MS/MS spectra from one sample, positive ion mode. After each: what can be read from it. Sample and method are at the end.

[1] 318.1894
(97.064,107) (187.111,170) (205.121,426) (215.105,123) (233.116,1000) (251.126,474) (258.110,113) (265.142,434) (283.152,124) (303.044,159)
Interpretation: Fragments: 265.142 C15H21O4+, 251.126 C14H19O4+, 233.116 C14H17O3+. C15H28NO6+; most likely C15H24O6 as [M+NH4]+. No structure assigned. Estimated probability 0.99. tR 5.8 min.

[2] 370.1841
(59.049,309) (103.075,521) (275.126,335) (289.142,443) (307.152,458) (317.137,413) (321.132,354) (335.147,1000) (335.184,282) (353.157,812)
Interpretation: Composition C18H28NO7+; not identified further. Estimated probability 1.00. tR 5.8 min.

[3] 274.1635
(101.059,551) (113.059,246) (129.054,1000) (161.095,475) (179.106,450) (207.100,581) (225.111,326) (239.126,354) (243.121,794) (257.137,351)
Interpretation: Main product ions: 243.121 C12H19O5+, 207.100 C12H15O3+, 129.054 C6H9O3+, 101.059 C5H9O2+. Composition C13H24NO5+; not identified further. Estimated probability 1.00. tR 5.8 min.

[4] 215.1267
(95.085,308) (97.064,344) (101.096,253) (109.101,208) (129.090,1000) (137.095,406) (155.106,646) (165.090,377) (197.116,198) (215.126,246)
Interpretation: Composition C11H19O4+; not identified further. Estimated probability 1.00. tR 5.8 min.

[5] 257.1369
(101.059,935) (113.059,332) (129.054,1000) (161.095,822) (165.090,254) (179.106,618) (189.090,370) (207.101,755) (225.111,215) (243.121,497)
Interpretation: Fragments: 243.121 C12H19O5+, 207.101 C12H15O3+, 179.106 C11H15O2+, 161.095 C11H13O+, 129.054 C6H9O3+, 101.059 C5H9O2+. Composition C13H21O5+; not identified further. Estimated probability 0.99. tR 5.8 min.

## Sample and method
Source given for the study: environmental samples
Preparation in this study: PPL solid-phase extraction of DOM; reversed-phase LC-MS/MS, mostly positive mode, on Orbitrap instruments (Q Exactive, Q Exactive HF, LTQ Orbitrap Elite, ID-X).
Material: algae extract 45% in marine DOM
Method: laboratory 30
Extract: PPL solid-phase extraction
Data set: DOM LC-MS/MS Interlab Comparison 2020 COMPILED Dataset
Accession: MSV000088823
